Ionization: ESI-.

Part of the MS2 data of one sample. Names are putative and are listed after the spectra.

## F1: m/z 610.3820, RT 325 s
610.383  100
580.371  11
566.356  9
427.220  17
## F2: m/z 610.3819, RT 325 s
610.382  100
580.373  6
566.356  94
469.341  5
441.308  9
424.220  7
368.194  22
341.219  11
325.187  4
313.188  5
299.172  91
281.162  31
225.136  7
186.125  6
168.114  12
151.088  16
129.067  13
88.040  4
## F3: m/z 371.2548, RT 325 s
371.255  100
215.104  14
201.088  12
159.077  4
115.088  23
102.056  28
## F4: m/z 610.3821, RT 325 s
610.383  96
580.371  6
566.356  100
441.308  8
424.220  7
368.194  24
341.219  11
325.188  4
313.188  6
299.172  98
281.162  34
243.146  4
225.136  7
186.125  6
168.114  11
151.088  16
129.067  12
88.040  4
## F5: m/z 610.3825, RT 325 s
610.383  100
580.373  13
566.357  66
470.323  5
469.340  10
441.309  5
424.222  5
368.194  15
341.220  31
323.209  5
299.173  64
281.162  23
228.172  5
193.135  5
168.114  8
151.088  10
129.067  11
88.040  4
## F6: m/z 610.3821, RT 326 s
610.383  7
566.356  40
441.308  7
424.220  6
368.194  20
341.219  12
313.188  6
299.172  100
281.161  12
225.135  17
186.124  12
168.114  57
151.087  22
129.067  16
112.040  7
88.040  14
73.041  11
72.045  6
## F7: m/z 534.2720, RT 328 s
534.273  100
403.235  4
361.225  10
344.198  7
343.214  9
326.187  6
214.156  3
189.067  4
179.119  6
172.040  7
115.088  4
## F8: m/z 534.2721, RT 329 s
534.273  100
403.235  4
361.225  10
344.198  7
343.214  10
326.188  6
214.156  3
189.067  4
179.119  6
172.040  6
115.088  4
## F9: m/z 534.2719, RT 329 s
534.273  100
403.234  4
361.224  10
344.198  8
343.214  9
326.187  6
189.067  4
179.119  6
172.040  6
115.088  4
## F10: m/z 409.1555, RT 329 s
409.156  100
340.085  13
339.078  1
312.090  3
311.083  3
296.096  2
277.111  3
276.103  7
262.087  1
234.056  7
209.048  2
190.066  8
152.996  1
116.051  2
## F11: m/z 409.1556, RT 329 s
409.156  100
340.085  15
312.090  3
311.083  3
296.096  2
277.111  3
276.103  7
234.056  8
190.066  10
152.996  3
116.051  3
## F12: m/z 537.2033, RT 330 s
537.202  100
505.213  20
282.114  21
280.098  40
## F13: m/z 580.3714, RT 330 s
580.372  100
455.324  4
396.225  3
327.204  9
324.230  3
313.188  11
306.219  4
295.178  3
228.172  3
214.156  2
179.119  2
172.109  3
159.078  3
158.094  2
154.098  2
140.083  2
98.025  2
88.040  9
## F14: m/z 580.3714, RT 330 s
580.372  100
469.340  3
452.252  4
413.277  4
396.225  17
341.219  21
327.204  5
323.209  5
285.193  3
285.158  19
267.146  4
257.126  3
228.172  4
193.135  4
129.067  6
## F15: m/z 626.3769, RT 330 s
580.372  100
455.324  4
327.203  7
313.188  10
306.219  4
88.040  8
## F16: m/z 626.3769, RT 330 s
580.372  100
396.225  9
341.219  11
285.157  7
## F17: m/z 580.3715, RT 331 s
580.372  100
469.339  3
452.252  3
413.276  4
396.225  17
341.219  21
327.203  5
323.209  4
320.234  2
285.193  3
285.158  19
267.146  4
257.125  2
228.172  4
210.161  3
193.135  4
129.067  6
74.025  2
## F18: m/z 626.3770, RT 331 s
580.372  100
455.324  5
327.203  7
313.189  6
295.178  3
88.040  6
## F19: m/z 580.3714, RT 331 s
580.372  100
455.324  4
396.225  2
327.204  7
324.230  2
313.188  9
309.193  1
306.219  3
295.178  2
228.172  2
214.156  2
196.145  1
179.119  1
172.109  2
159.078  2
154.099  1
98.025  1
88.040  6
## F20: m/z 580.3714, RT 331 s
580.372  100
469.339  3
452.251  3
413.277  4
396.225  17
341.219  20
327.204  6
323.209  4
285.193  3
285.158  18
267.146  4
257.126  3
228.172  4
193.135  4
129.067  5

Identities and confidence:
F1 (610.3820): C30H52N5O8-; most likely C30H53N5O8 as [M-H]-. No structure assigned. Estimated probability 0.97.
Peak formulas, by exact mass: m/z 427.220 C19H31N4O7- (loss of C11H21NO); m/z 566.356 C28H48N5O7- (loss of C2H4O); m/z 580.371 C29H50N5O7- (loss of CH2O); m/z 610.383 precursor
F2 (610.3819): Ion formula C30H52N5O8-; adduct and structure open. Estimated probability 0.98.
Peak formulas, by exact mass: m/z 88.040 C3H6NO2-; m/z 129.067 C5H9N2O2-; m/z 151.088 C8H11N2O-; m/z 168.114 C8H14N3O-; m/z 186.125 C8H16N3O2-; m/z 225.136 C10H17N4O2-; m/z 281.162 C13H21N4O3-; m/z 299.172 C13H23N4O4-; m/z 313.188 C14H25N4O4-; m/z 368.194 C16H26N5O5-; m/z 424.220 C19H30N5O6- (loss of C11H22O2); m/z 441.308 C22H41N4O5- (loss of C8H11NO3); m/z 566.356 C28H48N5O7- (loss of C2H4O); m/z 580.373 C29H50N5O7- (loss of CH2O); m/z 610.382 precursor
F3 (371.2548): Formula C19H36N2O5 ([M-H]-), rings plus double bonds: 3. No structure assigned.
Peak formulas, by exact mass: m/z 102.056 C4H8NO2-; m/z 115.088 C5H11N2O-; m/z 159.077 C6H11N2O3-; m/z 201.088 C8H13N2O4- (loss of C11H22O); m/z 215.104 C9H15N2O4- (loss of C10H20O); m/z 371.255 precursor
F4 (610.3821): Ion formula C30H52N5O8-; adduct and structure open.
Peak formulas, by exact mass: m/z 88.040 C3H6NO2-; m/z 129.067 C5H9N2O2-; m/z 151.088 C8H11N2O-; m/z 168.114 C8H14N3O-; m/z 186.125 C8H16N3O2-; m/z 225.136 C10H17N4O2-; m/z 281.162 C13H21N4O3-; m/z 299.172 C13H23N4O4-; m/z 325.188 C15H25N4O4-; m/z 341.219 C16H29N4O4-; m/z 368.194 C16H26N5O5-; m/z 424.220 C19H30N5O6- (loss of C11H22O2); m/z 441.308 C22H41N4O5- (loss of C8H11NO3); m/z 566.356 C28H48N5O7- (loss of C2H4O); m/z 580.371 C29H50N5O7- (loss of CH2O); m/z 610.383 precursor
F5 (610.3825): C30H52N5O8-; most likely C30H53N5O8 as [M-H]-. No structure assigned. Estimated probability 0.98.
Peak formulas, by exact mass: m/z 88.040 C3H6NO2-; m/z 129.067 C5H9N2O2-; m/z 151.088 C8H11N2O-; m/z 168.114 C8H14N3O-; m/z 193.135 C11H17N2O-; m/z 228.172 C11H22N3O2-; m/z 281.162 C13H21N4O3-; m/z 299.173 C13H23N4O4-; m/z 323.209 C16H27N4O3-; m/z 341.220 C16H29N4O4-; m/z 368.194 C16H26N5O5-; m/z 441.309 C22H41N4O5- (loss of C8H11NO3); m/z 469.340 C24H45N4O5- (loss of C6H7NO3); m/z 470.323 C24H44N3O6- (loss of C6H8N2O2); m/z 566.357 C28H48N5O7- (loss of C2H4O); m/z 580.373 C29H50N5O7- (loss of CH2O); m/z 610.383 precursor
F6 (610.3821): C30H52N5O8-; most likely C30H53N5O8 as [M-H]-. No structure assigned.
Peak formulas, by exact mass: m/z 72.045 C3H6NO-; m/z 73.041 C2H5N2O-; m/z 88.040 C3H6NO2-; m/z 112.040 C5H6NO2-; m/z 129.067 C5H9N2O2-; m/z 151.087 C8H11N2O-; m/z 168.114 C8H14N3O-; m/z 186.124 C8H16N3O2-; m/z 225.135 C10H17N4O2-; m/z 299.172 C13H23N4O4-; m/z 313.188 C14H25N4O4-; m/z 341.219 C16H29N4O4-; m/z 368.194 C16H26N5O5-; m/z 424.220 C19H30N5O6- (loss of C11H22O2); m/z 441.308 C22H41N4O5- (loss of C8H11NO3); m/z 566.356 C28H48N5O7- (loss of C2H4O); m/z 610.383 precursor
F7 (534.2720): C29H36N5O5-; most likely C29H37N5O5 as [M-H]-. No structure assigned.
Peak formulas, by exact mass: m/z 115.088 C5H11N2O-; m/z 172.040 C10H6NO2-; m/z 179.119 C10H15N2O-; m/z 189.067 C10H9N2O2-; m/z 214.156 C10H20N3O2-; m/z 326.187 C19H24N3O2-; m/z 343.214 C19H27N4O2- (loss of C10H9NO3); m/z 344.198 C19H26N3O3- (loss of C10H10N2O2); m/z 361.225 C19H29N4O3- (loss of C10H7NO2); m/z 403.235 C21H31N4O4- (loss of C8H5NO); m/z 534.273 precursor
F8 (534.2721): C29H36N5O5-; most likely C29H37N5O5 as [M-H]-. No structure assigned.
Peak formulas, by exact mass: m/z 115.088 C5H11N2O-; m/z 172.040 C10H6NO2-; m/z 179.119 C10H15N2O-; m/z 189.067 C10H9N2O2-; m/z 214.156 C10H20N3O2-; m/z 326.188 C19H24N3O2-; m/z 343.214 C19H27N4O2- (loss of C10H9NO3); m/z 344.198 C19H26N3O3- (loss of C10H10N2O2); m/z 361.225 C19H29N4O3- (loss of C10H7NO2); m/z 403.235 C21H31N4O4- (loss of C8H5NO); m/z 534.273 precursor
F9 (534.2719): C29H36N5O5-; most likely C29H37N5O5 as [M-H]-. No structure assigned. Estimated probability 0.97.
Peak formulas, by exact mass: m/z 115.088 C5H11N2O-; m/z 172.040 C10H6NO2-; m/z 179.119 C10H15N2O-; m/z 189.067 C10H9N2O2-; m/z 326.187 C19H24N3O2-; m/z 343.214 C19H27N4O2- (loss of C10H9NO3); m/z 344.198 C19H26N3O3- (loss of C10H10N2O2); m/z 361.224 C19H29N4O3- (loss of C10H7NO2); m/z 403.234 C21H31N4O4- (loss of C8H5NO); m/z 534.273 precursor
F10 (409.1555): C26H21N2O3-; most likely C26H22N2O3 as [M-H]-. No structure assigned. Estimated probability 0.96.
Peak formulas, by exact mass: m/z 116.051 C8H6N-; m/z 190.066 C14H8N-; m/z 209.048 C13H7NO2-•; m/z 234.056 C15H8NO2- (loss of C11H13NO); m/z 262.087 C17H12NO2- (loss of C9H9NO); m/z 276.103 C18H14NO2- (loss of C8H7NO); m/z 277.111 C18H15NO2-•; m/z 296.096 C20H12N2O-•; m/z 311.083 C20H11N2O2- (loss of C6H10O); m/z 312.090 C20H12N2O2-•; m/z 339.078 C21H11N2O3- (loss of C5H10); m/z 340.085 C21H12N2O3-•; m/z 409.156 precursor
F11 (409.1556): C26H21N2O3-; most likely C26H22N2O3 as [M-H]-. No structure assigned.
Peak formulas, by exact mass: m/z 116.051 C8H6N-; m/z 190.066 C14H8N-; m/z 234.056 C15H8NO2- (loss of C11H13NO); m/z 276.103 C18H14NO2- (loss of C8H7NO); m/z 277.111 C18H15NO2-•; m/z 296.096 C20H12N2O-•; m/z 311.083 C20H11N2O2- (loss of C6H10O); m/z 312.090 C20H12N2O2-•; m/z 340.085 C21H12N2O3-•; m/z 409.156 precursor
F12 (537.2033): Ion formula C32H29N2O6-; adduct and structure open. Estimated probability 0.97.
Peak formulas, by exact mass: m/z 280.098 C17H14NO3-; m/z 282.114 C17H16NO3-; m/z 537.202 precursor
F13 (580.3714): C29H50N5O7-; most likely C29H51N5O7 as [M-H]-. No structure assigned. Class: Peptidomimetics. Estimated probability 0.96.
Peak formulas, by exact mass: m/z 88.040 C3H6NO2-; m/z 98.025 C4H4NO2-; m/z 140.083 C6H10N3O-; m/z 154.098 C7H12N3O-; m/z 158.094 C6H12N3O2-; m/z 159.078 C6H11N2O3-; m/z 172.109 C7H14N3O2-; m/z 179.119 C10H15N2O-; m/z 214.156 C10H20N3O2-; m/z 228.172 C11H22N3O2-; m/z 295.178 C14H23N4O3-; m/z 306.219 C17H28N3O2-; m/z 313.188 C14H25N4O4-; m/z 324.230 C17H30N3O3-; m/z 327.204 C15H27N4O4-; m/z 396.225 C18H30N5O5- (loss of C11H20O2); m/z 455.324 C23H43N4O5- (loss of C6H7NO2); m/z 580.372 precursor
F14 (580.3714): C29H50N5O7-; most likely C29H51N5O7 as [M-H]-. No structure assigned. Class: Peptidomimetics. Estimated probability 0.96.
Peak formulas, by exact mass: m/z 129.067 C5H9N2O2-; m/z 193.135 C11H17N2O-; m/z 228.172 C11H22N3O2-; m/z 257.126 C10H17N4O4-; m/z 267.146 C12H19N4O3-; m/z 285.158 C12H21N4O4-; m/z 285.193 C13H25N4O3-; m/z 323.209 C16H27N4O3-; m/z 327.204 C15H27N4O4-; m/z 341.219 C16H29N4O4-; m/z 396.225 C18H30N5O5- (loss of C11H20O2); m/z 413.277 C20H37N4O5- (loss of C9H13NO2); m/z 452.252 C21H34N5O6- (loss of C8H16O); m/z 469.340 C24H45N4O5- (loss of C5H5NO2); m/z 580.372 precursor
F15 (626.3769): Ion formula C30H52N5O9-; adduct and structure open. Class: Peptidomimetics.
Peak formulas, by exact mass: m/z 88.040 C3H6NO2-; m/z 306.219 C17H28N3O2-; m/z 313.188 C14H25N4O4-; m/z 580.372 C29H50N5O7- (loss of CH2O2)
F16 (626.3769): Ion formula C30H52N5O9-; adduct and structure open. Class: Peptidomimetics.
Peak formulas, by exact mass: m/z 285.157 C12H21N4O4-; m/z 580.372 C29H50N5O7- (loss of CH2O2)
F17 (580.3715): C29H50N5O7-; most likely C29H51N5O7 as [M-H]-. No structure assigned. Class: Peptidomimetics.
Peak formulas, by exact mass: m/z 74.025 C2H4NO2-; m/z 129.067 C5H9N2O2-; m/z 193.135 C11H17N2O-; m/z 210.161 C11H20N3O-; m/z 228.172 C11H22N3O2-; m/z 257.125 C10H17N4O4-; m/z 267.146 C12H19N4O3-; m/z 285.158 C12H21N4O4-; m/z 285.193 C13H25N4O3-; m/z 320.234 C18H30N3O2-; m/z 327.203 C15H27N4O4-; m/z 341.219 C16H29N4O4-; m/z 396.225 C18H30N5O5- (loss of C11H20O2); m/z 413.276 C20H37N4O5- (loss of C9H13NO2); m/z 452.252 C21H34N5O6- (loss of C8H16O); m/z 469.339 C24H45N4O5- (loss of C5H5NO2); m/z 580.372 precursor
F18 (626.3770): Ion formula C30H52N5O9-; adduct and structure open. Class: Peptidomimetics. Estimated probability 0.99.
Peak formulas, by exact mass: m/z 88.040 C3H6NO2-; m/z 313.189 C14H25N4O4-; m/z 580.372 C29H50N5O7- (loss of CH2O2)
F19 (580.3714): C29H50N5O7-; most likely C29H51N5O7 as [M-H]-. No structure assigned. Class: Peptidomimetics.
Peak formulas, by exact mass: m/z 88.040 C3H6NO2-; m/z 98.025 C4H4NO2-; m/z 154.099 C7H12N3O-; m/z 159.078 C6H11N2O3-; m/z 172.109 C7H14N3O2-; m/z 179.119 C10H15N2O-; m/z 196.145 C10H18N3O-; m/z 214.156 C10H20N3O2-; m/z 228.172 C11H22N3O2-; m/z 295.178 C14H23N4O3-; m/z 306.219 C17H28N3O2-; m/z 309.193 C15H25N4O3-; m/z 313.188 C14H25N4O4-; m/z 324.230 C17H30N3O3-; m/z 327.204 C15H27N4O4-; m/z 396.225 C18H30N5O5- (loss of C11H20O2); m/z 455.324 C23H43N4O5- (loss of C6H7NO2); m/z 580.372 precursor
F20 (580.3714): C29H50N5O7-; most likely C29H51N5O7 as [M-H]-. No structure assigned. Class: Peptidomimetics. Estimated probability 0.96.
Peak formulas, by exact mass: m/z 129.067 C5H9N2O2-; m/z 193.135 C11H17N2O-; m/z 228.172 C11H22N3O2-; m/z 257.126 C10H17N4O4-; m/z 267.146 C12H19N4O3-; m/z 285.158 C12H21N4O4-; m/z 285.193 C13H25N4O3-; m/z 327.204 C15H27N4O4-; m/z 341.219 C16H29N4O4-; m/z 396.225 C18H30N5O5- (loss of C11H20O2); m/z 413.277 C20H37N4O5- (loss of C9H13NO2); m/z 452.251 C21H34N5O6- (loss of C8H16O); m/z 469.339 C24H45N4O5- (loss of C5H5NO2); m/z 580.372 precursor
